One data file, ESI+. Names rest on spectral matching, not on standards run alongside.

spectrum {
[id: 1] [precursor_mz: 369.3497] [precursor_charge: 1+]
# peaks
109.1011 (7.67) C8H13+
123.1163 (4.21) C9H15+
135.1169 (10.99) C10H15+
147.1168 (13.59) C11H15+
149.1324 (5.61) C11H17+
161.1326 (13.49) C12H17+
175.1478 (5.86) C13H19+ loss of C14H26
203.1785 (5.13) C15H23+ loss of C12H22
215.1787 (5.04) C16H23+ loss of C11H22
233.2264 (5.04) C17H29+ loss of C10H16
243.2106 (5.77) C18H27+ loss of C9H18
257.2252 (4.57) C19H29+ loss of C8H16
259.2418 (4.85) C19H31+ loss of C8H14
369.3515 (100.00) C27H45+ (precursor)
}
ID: The ion is C27H45+. Class: Steroids and steroid derivatives. tR 0.0 min.

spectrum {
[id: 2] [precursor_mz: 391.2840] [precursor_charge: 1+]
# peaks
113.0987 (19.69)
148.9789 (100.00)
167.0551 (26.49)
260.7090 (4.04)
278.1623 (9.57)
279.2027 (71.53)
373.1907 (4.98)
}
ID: No confident match or formula. tR 2.1 min.

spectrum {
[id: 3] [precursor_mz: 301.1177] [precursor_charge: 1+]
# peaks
241.0972 (27.12) C14H13N2O2+ loss of C2H4O2
255.1127 (100.00) C15H15N2O2+ loss of CH2O2
283.1076 (41.60) C16H15N2O3+ loss of H2O
301.1180 (16.52) C16H17N2O4+ (precursor)
}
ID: Likely formula C16H16N2O4 ([M+H]+, ion C16H17N2O4+). tR 2.9 min.
Ranked candidates for C16H16N2O4 [M+H]+: 5% C=CC1=C(C)C(=CC2=C(C)C(=CCC(=O)O)C(=O)N2)NC1=O (in silico); 5% C=CC1=C(C)C(=O)NC1=CC1=C(C)C(=CCC(=O)O)C(=O)N1 (in silico); 90% not listed

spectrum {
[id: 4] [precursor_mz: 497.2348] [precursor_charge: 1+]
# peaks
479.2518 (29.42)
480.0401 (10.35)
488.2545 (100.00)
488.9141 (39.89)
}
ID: Unassigned. tR 3.8 min.

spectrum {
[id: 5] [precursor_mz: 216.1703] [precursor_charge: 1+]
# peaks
110.0962 (57.96) C7H12N+ loss of C3H10N2O2
116.0705 (37.35) C5H10NO2+ loss of C5H12N2
130.0861 (5.10) C6H12NO2+ loss of C4H10N2
141.1386 (27.81) C8H17N2+ loss of C2H5NO2
147.1128 (35.60) C6H15N2O2+ loss of C4H7N
185.1283 (89.60) C9H17N2O2+ loss of CH5N
187.1440 (8.17) C9H19N2O2+ loss of CH3N
199.1441 (9.16) C10H19N2O2+ loss of NH3
216.1705 (100.00) C10H22N3O2+ (precursor)
}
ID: Likely formula C10H21N3O2 ([M+H]+, ion C10H22N3O2+). tR 4.0 min.

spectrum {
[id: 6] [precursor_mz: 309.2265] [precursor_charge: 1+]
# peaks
115.0741 (4.79)
117.0907 (100.00) C6H13O2+ loss of C9H20O4
137.0448 (4.84) C4H9O5+ loss of C11H24O
175.1324 (16.29) C9H19O3+ loss of C6H14O3
194.1416 (4.81)
264.8479 (4.86)
279.9872 (4.46)
291.1237 (13.81)
}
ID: Likely formula C15H32O6 ([M+H]+, ion C15H33O6+). tR 4.6 min.
Ranked candidates for C15H32O6 [M+H]+: 19% PPG (5), CC(O)COC(C)COC(C)COC(C)COC(C)CO; 10% OCCCOCCCOCCCOCCCOCCCO; 8% CC(O)COCC(C)OC(C)COCC(C)OC(C)CO; 5% CC(O)COC(C)COCC(C)OCC(C)OCC(C)O; 3% CC(O)COCC(C)OCC(C)OCC(C)OCC(C)O (in silico); 55% not listed

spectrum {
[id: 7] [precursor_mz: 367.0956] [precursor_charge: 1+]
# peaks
183.0438 (7.78) C12H7O2+ loss of C12H8O2
199.0380 (0.78) C12H7O3+ loss of C12H8O
273.0540 (2.91)
274.0622 (6.26) C18H10O3+•
293.0952 (0.76) C22H13O+ loss of C2H2O3
297.0913 (0.67) C21H13O2+ loss of C3H2O2
311.1059 (2.70) C22H15O2+ loss of C2O2
321.0901 (2.71) C23H13O2+ loss of CH2O2
339.1010 (15.34) C23H15O3+ loss of CO
340.1049 (1.00)
349.0853 (5.92) C24H13O3+ loss of H2O
350.0946 (0.67)
367.0956 (100.00) C24H15O4+ (precursor)
}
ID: Likely formula C24H14O4 ([M+H]+, ion C24H15O4+). tR 4.6 min.
Ranked candidates for C24H14O4 [M+H]+: 26% 1-(2-hydroxydibenzofuran-1-yl)dibenzofuran-2-ol, Oc1ccc2oc3ccccc3c2c1-c1c(O)ccc2oc3ccccc3c12; 5% 1-dibenzo-p-dioxin-1-yldibenzo-p-dioxin, c1ccc2c(c1)Oc1cccc(-c3cccc4c3Oc3ccccc3O4)c1O2; 5% Oc1ccc2ccc3occc3c2c1-c1c(O)ccc2ccc3occc3c12; 64% not listed

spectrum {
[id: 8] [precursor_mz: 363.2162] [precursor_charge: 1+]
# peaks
121.0647 (21.90) C8H9O+
163.1115 (28.88) C11H15O+
241.1581 (4.35) C17H21O+ loss of C4H10O4
267.1746 (15.11) C19H23O+ loss of C2H8O4
269.1905 (6.67) C19H25O+ loss of C2H6O4
274.1761 (7.71)
285.1842 (7.60) C19H25O2+ loss of C2H6O3
288.1914 (9.92)
291.1740 (6.26) C21H23O+ loss of H8O4
297.1833 (7.82) C20H25O2+ loss of CH6O3
309.1846 (14.98) C21H25O2+ loss of 3 H2O
327.1951 (23.30) C21H27O3+ loss of 2 H2O
345.2057 (18.19) C21H29O4+ loss of H2O
363.2158 (100.00) C21H31O5+ (precursor)
}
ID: C21H30O5, [M+H]+: Hydrocortisone or an isomer (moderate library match). CC12CCC(=O)C=C1CCC1C2C(O)CC2(C)C1CCC2(O)C(=O)CO. tR 4.7 min.

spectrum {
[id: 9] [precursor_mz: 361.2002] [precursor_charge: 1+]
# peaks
121.0645 (4.54) C8H9O+
163.1114 (30.86) C11H15O+ loss of C10H14O4
265.1585 (2.92) C19H21O+ loss of C2H8O4
267.1740 (3.50) C19H23O+ loss of C2H6O4
283.1685 (4.13) C19H23O2+ loss of C2H6O3
285.1842 (2.59) C19H25O2+ loss of C2H4O3
297.1230 (3.20)
299.1638 (3.89) C19H23O3+ loss of C2H6O2
301.1792 (6.45) C19H25O3+ loss of C2H4O2
313.1788 (3.71) C20H25O3+ loss of CH4O2
325.1791 (4.29) C21H25O3+ loss of 2 H2O
329.1489 (3.70)
343.1898 (11.29) C21H27O4+ loss of H2O
361.2003 (100.00) C21H29O5+ (precursor)
}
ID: [M+H]+ of C21H28O5. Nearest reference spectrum Cortisone, CC12CCC(=O)C=C1CCC1C2C(=O)CC2(C)C1CCC2(O)C(=O)CO; the fit is partial, so an isomer is as likely. tR 4.8 min.

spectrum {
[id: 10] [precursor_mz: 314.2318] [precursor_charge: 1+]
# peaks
135.1165 (2.07) C10H15+ loss of C7H17NO4
144.1020 (0.82) C7H14NO2+ loss of C10H18O2
153.1273 (3.08) C10H17O+ loss of C7H15NO3
177.0456 (1.05)
205.0412 (0.97)
233.0361 (0.84)
237.0679 (0.96)
255.1589 (19.98) C14H23O4+ loss of C3H9N
255.8903 (0.82)
265.0634 (1.81)
314.2322 (100.00) C17H32NO4+ (precursor)
}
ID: The ion is C17H32NO4+. Class: Fatty Acyls. tR 5.7 min.

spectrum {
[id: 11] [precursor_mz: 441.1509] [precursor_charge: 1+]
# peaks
102.0912 (1.25)
119.0490 (20.95) C8H7O+
129.0545 (0.86) C6H9O3+
169.0472 (1.17) C6H10NaO4+
184.1696 (1.91)
265.1066 (0.99) C14H17O5+ loss of C8H9NaO3
283.1173 (1.13) C14H19O6+ loss of C8H7NaO2
305.0991 (19.43) C14H18NaO6+ loss of C8H8O2
423.1407 (1.05) C22H24NaO7+ loss of H2O
441.1516 (100.00) C22H26NaO8+ (precursor)
}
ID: Likely formula C22H26O8 ([M+Na]+, ion C22H26NaO8+). tR 5.9 min.

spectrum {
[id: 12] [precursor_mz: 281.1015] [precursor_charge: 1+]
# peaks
97.0281 (9.16) C5H5O2+ loss of C9H12O4
119.0489 (100.00) C8H7O+ loss of C6H10O5
137.0595 (6.92) C8H9O2+ loss of C6H8O4
139.1119 (11.11)
}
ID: The ion is C14H17O6+. tR 7.3 min.

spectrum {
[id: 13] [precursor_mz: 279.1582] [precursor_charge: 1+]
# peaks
107.0851 (10.81) C8H11+ loss of C8H12O4
109.1014 (10.03) C8H13+ loss of C8H10O4
149.0235 (29.58) C8H5O3+ loss of C8H18O
208.2056 (7.90)
262.0940 (8.20)
276.9000 (8.20)
279.1563 (100.00) C16H23O4+ (precursor)
}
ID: Likely formula C16H22O4 ([M+H]+, ion C16H23O4+). tR 7.5 min.
Ranked candidates for C16H22O4 [M+H]+: 30% Dibutyl phthalate, CCCCOC(=O)c1ccccc1C(=O)OCCCC; 5% Diisobutyl phthalate, CC(C)COC(=O)c1ccccc1C(=O)OCC(C)C; 4% Octyl hydrogen phthalate, CCCCCCCCOC(=O)c1ccccc1C(=O)O; 61% not listed

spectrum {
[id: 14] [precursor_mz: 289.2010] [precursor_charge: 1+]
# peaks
103.0751 (21.53) C5H11O2+ loss of C10H18O3
106.0857 (8.53)
109.1009 (3.80) C8H13+ loss of C7H16O5
121.1006 (8.61) C9H13+ loss of C6H16O5
125.0954 (4.87) C8H13O+ loss of C7H16O4
127.1121 (4.86) C8H15O+ loss of C7H14O4
133.0855 (8.33) C6H13O3+ loss of C9H16O2
139.1116 (56.10) C9H15O+ loss of C6H14O4
151.1116 (5.65) C10H15O+ loss of C5H14O4
157.1220 (48.95) C9H17O2+ loss of C6H12O3
169.1222 (19.02) C10H17O2+ loss of C5H12O3
186.0151 (3.70)
271.1879 (9.96)
289.1986 (100.00) C15H29O5+ (precursor)
}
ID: The ion is C15H29O5+. tR 7.6 min.

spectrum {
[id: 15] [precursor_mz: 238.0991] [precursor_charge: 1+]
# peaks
125.0151 (16.50) C7H6Cl+ chlorobenzyl
152.0260 (2.98) C8H7ClN+ loss of C5H10O
163.0309 (2.33) C10H8Cl+ loss of C3H9NO
179.0620 (23.57) C11H12Cl+ loss of C2H5NO
189.0465 (2.48) C12H10Cl+ loss of CH7NO
207.0570 (41.82) C12H12ClO+ loss of CH5N
220.0885 (42.26) C13H15ClN+ loss of H2O
238.0990 (100.00) C13H17ClNO+ (precursor)
}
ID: Neutral formula C13H16ClNO ([M+H]+); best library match Ketamine, SMILES Clc1ccccc1C1(NC)CCCCC1=O. tR 8.4 min.

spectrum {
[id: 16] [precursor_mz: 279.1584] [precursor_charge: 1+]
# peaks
95.0854 (25.44) C7H11+ loss of C9H12O4
109.1014 (18.49) C8H13+ loss of C8H10O4
123.1167 (18.59) C9H15+ loss of C7H8O4
137.1327 (13.53) C10H17+ loss of C6H6O4
149.0233 (49.03) C8H5O3+ loss of C8H18O
201.0462 (16.84)
204.9909 (10.46)
210.0290 (10.32)
256.9754 (11.06)
261.2213 (19.66)
263.2289 (11.53)
279.1575 (100.00) C16H23O4+ (precursor)
}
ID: Likely formula C16H22O4 ([M+H]+, ion C16H23O4+). tR 8.6 min.
Ranked candidates for C16H22O4 [M+H]+: 30% Dibutyl phthalate, CCCCOC(=O)c1ccccc1C(=O)OCCCC; 5% Diisobutyl phthalate, CC(C)COC(=O)c1ccccc1C(=O)OCC(C)C; 65% not listed

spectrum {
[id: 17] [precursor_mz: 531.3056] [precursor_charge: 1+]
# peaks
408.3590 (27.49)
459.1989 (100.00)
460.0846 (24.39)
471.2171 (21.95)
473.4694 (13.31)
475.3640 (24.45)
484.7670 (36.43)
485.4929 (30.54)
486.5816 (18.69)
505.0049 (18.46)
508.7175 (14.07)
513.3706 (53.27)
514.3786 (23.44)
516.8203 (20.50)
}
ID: Not annotated. tR 9.4 min.

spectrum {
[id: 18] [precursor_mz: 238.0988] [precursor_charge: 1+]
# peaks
125.0151 (27.49) C7H6Cl+ chlorobenzyl
152.0260 (5.40) C8H7ClN+ loss of C5H10O
163.0309 (4.50) C10H8Cl+ loss of C3H9NO
179.0621 (36.79) C11H12Cl+ loss of C2H5NO
189.0464 (4.59) C12H10Cl+ loss of CH7NO
207.0570 (54.79) C12H12ClO+ loss of CH5N
220.0885 (61.82) C13H15ClN+ loss of H2O
238.0990 (100.00) C13H17ClNO+ (precursor)
}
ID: [M+H]+, C13H16ClNO, CNC1(c2ccccc2Cl)CCCCC1=O, Ketamine [level 2] No standard was run, so an isomer is possible. tR 9.5 min.

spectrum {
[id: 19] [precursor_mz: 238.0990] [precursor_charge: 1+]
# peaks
125.0151 (16.39) C7H6Cl+ chlorobenzyl
152.0260 (2.82) C8H7ClN+ loss of C5H10O
163.0309 (1.99) C10H8Cl+ loss of C3H9NO
179.0622 (23.84) C11H12Cl+ loss of C2H5NO
189.0465 (2.11) C12H10Cl+ loss of CH7NO
207.0571 (41.46) C12H12ClO+ loss of CH5N
220.0887 (43.04) C13H15ClN+ loss of H2O
238.0992 (100.00) C13H17ClNO+ (precursor)
}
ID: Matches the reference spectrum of Ketamine. Formula C13H16ClNO, ion [M+H]+, structure C1(=O)CCCCC1(NC)c1ccccc1Cl. Regioisomers cannot be ruled out by MS2. tR 10.6 min.

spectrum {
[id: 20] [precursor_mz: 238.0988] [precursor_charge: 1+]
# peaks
125.0149 (7.93) C7H6Cl+ chlorobenzyl
152.0258 (2.04) C8H7ClN+ loss of C5H10O
179.0619 (11.90) C11H12Cl+ loss of C2H5NO
196.0392 (1.80)
207.0568 (28.44) C12H12ClO+ loss of CH5N
220.0884 (25.17) C13H15ClN+ loss of H2O
238.0989 (100.00) C13H17ClNO+ (precursor)
}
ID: C13H16ClNO, seen as [M+H]+. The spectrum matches Ketamine, CNC1(c2ccccc2Cl)CCCCC1=O (MSI level 2). tR 11.9 min.

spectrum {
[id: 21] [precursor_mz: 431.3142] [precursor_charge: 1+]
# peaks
97.0644 (46.78) C6H9O+
98.9838 (27.54)
177.1273 (36.01) C12H17O+
269.1896 (27.93) C19H25O+ loss of C8H18O3
271.2065 (8.41) C19H27O+ loss of C8H16O3
297.2208 (18.86) C21H29O+ loss of C6H14O3
317.2470 (8.53) C21H33O2+ loss of C6H10O2
319.1092 (24.24)
367.2990 (45.21) C26H39O+ loss of CH2O2 + H2O
375.1721 (30.52)
377.2831 (35.40) C27H37O+ loss of 3 H2O
395.2939 (100.00) C27H39O2+ loss of 2 H2O
413.3042 (39.62) C27H41O3+ loss of H2O
431.3144 (38.18) C27H43O4+ (precursor)
}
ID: C27H42O4, [M+H]+: CC(CCCC(C)C1CCC2C3C(O)CC4=CC(=O)CCC4(C)C3CCC12C)C(=O)O or an isomer (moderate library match). Ambiguous: CC(CCCC(C)C1CCC2C3C(O)C=C4CC(=O)CCC4(C)C3CCC12C)C(=O)O fits too. tR 12.5 min.

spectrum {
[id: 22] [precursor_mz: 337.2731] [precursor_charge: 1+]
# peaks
93.0695 (9.08) C7H9+
95.0852 (34.01) C7H11+
97.1008 (10.48) C7H13+
107.0853 (7.94) C8H11+
109.1010 (21.24) C8H13+
119.0854 (7.24) C9H11+
121.1012 (11.57) C9H13+
123.1167 (13.07) C9H15+
133.1011 (12.14) C10H13+
135.1168 (8.06) C10H15+
147.1166 (9.64) C11H15+ loss of C10H22O3
161.1324 (6.62) C12H17+ loss of C9H20O3
263.2365 (7.20) C18H31O+ loss of C3H6O2
337.2733 (100.00) C21H37O3+ (precursor)
}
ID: The ion is C21H37O3+. tR 12.9 min.

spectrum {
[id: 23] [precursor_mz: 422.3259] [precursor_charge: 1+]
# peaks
95.0851 (13.59) C7H11+
109.1008 (12.31) C8H13+
121.1010 (1.59) C9H13+
123.1165 (7.37) C9H15+
133.1012 (1.16) C10H13+
135.1169 (1.76) C10H15+
137.1324 (2.59) C10H17+
144.1017 (5.33) C7H14NO2+
161.1325 (1.07) C12H17+
173.1322 (1.48) C13H17+
243.2113 (1.11) C18H27+ loss of C7H17NO4
307.1906 (1.31) C18H27O4+ loss of C7H17N
363.2527 (3.79) C22H35O4+ loss of C3H9N
422.3259 (100.00) C25H44NO4+ (precursor)
}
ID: The ion is C25H44NO4+. tR 14.3 min.

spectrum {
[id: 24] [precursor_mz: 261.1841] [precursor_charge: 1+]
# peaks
91.0538 (5.73) C7H7+ loss of C10H18O2
97.1008 (24.29) C7H13+ loss of C10H12O2
105.0695 (7.62) C8H9+ loss of C9H16O2
117.0696 (14.56) C9H9+ loss of C8H16O2
131.0852 (5.80) C10H11+ loss of C7H14O2
139.1116 (5.11) C9H15O+ loss of C8H10O
145.1010 (12.56) C11H13+ loss of C6H12O2
159.1167 (100.00) C12H15+ loss of C5H10O2
173.1320 (6.32) C13H17+ loss of C4H8O2
187.1114 (5.49) C13H15O+ loss of C4H10O
225.1637 (6.51) C17H21+ loss of 2 H2O
243.1741 (90.43) C17H23O+ loss of H2O
261.1844 (15.99) C17H25O2+ (precursor)
}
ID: The ion is C17H25O2+. tR 14.9 min.

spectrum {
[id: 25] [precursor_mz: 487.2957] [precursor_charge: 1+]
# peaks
319.1089 (19.67) C17H20O4P+ loss of C12H24
375.1718 (100.00) C21H28O4P+ loss of C8H16
431.2338 (13.94) C25H36O4P+ loss of C4H8
}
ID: Likely formula C29H43O4P ([M+H]+, ion C29H44O4P+). Class: Organic phosphoric acids and derivatives. tR 15.1 min.
Ranked candidates for C29H43O4P [M+H]+: 33% CC(C)(C)c1cc2c(c(C(C)(C)C)c1)OP(=O)(O)Oc1c(cc(C(C)(C)C)cc1C(C)(C)C)C2; 4% CC(C)(C)c1ccc2c(C(C)(C)C)c1Cc1c(C(C)(C)C)ccc(c1C(C)(C)C)OP(=O)(O)O2; 4% COP1(=O)Oc2c(cc(C(C)(C)C)cc2C(C)(C)C)-c2cc(C(C)(C)C)cc(C(C)(C)C)c2O1; 4% CC(C)(C)c1cc2c(c(C(C)(C)C)c1)Cc1c(cc(C(C)(C)C)cc1C(C)(C)C)OP(=O)(O)O2; 55% not listed

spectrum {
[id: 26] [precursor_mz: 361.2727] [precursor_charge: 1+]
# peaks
91.0538 (23.17) C7H7+
93.0695 (25.22) C7H9+
95.0851 (30.08) C7H11+
105.0695 (19.96) C8H9+
107.0852 (18.63) C8H11+
119.0852 (34.42) C9H11+
121.1009 (20.25) C9H13+
129.0544 (36.30) C6H9O3+
131.0853 (14.64) C10H11+
133.1010 (23.89) C10H13+
203.1789 (28.59) C15H23+ loss of C8H14O3
269.2257 (15.64) C20H29+ loss of C3H8O3
287.2365 (12.46) C20H31O+ loss of C3H6O2
361.2730 (100.00) C23H37O3+ (precursor)
}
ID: The ion is C23H37O3+. tR 15.8 min.

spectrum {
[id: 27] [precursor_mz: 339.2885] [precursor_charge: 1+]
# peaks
93.0695 (4.93) C7H9+
95.0851 (15.80) C7H11+
97.1008 (12.38) C7H13+
107.0850 (5.87) C8H11+
109.1009 (10.14) C8H13+
111.1167 (6.68) C8H15+
121.1010 (14.10) C9H13+
123.1167 (4.70) C9H15+
135.1166 (14.39) C10H15+
149.1323 (7.56) C11H17+ loss of C10H22O3
163.1475 (3.29) C12H19+ loss of C9H20O3
247.2411 (4.00) C18H31+ loss of C3H8O3
265.2517 (5.91) C18H33O+ loss of C3H6O2
339.2888 (100.00) C21H39O3+ (precursor)
}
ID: The ion is C21H39O3+. tR 15.9 min.

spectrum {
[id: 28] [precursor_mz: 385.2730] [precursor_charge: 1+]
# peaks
91.0537 (50.73) C7H7+
93.0694 (56.59) C7H9+
95.0851 (37.74) C7H11+
105.0695 (39.62) C8H9+
107.0851 (31.69) C8H11+
109.1007 (14.75) C8H13+
117.0696 (23.40) C9H9+
119.0852 (42.90) C9H11+
121.1007 (20.13) C9H13+
131.0853 (37.28) C10H11+
133.1009 (30.13) C10H13+
145.1010 (24.83) C11H13+
159.1164 (20.10) C12H15+
385.2723 (100.00) C25H37O3+ (precursor)
}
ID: The ion is C25H37O3+. tR 15.9 min.

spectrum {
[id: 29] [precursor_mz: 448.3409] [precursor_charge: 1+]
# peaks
93.0695 (42.24) C7H9+
95.0851 (51.42) C7H11+
107.0851 (32.32) C8H11+
109.1009 (25.68) C8H13+
119.0852 (19.46) C9H11+
121.1009 (40.53) C9H13+
133.1010 (26.12) C10H13+
135.1163 (16.08) C10H15+
144.1017 (43.92) C7H14NO2+
147.1164 (14.89) C11H15+
157.0491 (20.02) C7H9O4+
161.1323 (11.60) C12H17+
171.1165 (12.62) C13H15+
448.3413 (100.00) C27H46NO4+ (precursor)
}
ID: The ion is C27H46NO4+. tR 17.6 min.

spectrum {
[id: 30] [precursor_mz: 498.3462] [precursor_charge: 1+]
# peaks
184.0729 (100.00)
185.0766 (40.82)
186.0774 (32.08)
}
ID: No annotation. tR 18.0 min.

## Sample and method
Organism or sample type: Papio anubis
Mass spectrometer: LTQ Orbitrap Velos (Thermo Scientific)
Sample metadata: material: fetal cardiac tissue
Title: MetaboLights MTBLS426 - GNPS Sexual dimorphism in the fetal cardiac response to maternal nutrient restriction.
Keywords: Papio anubis
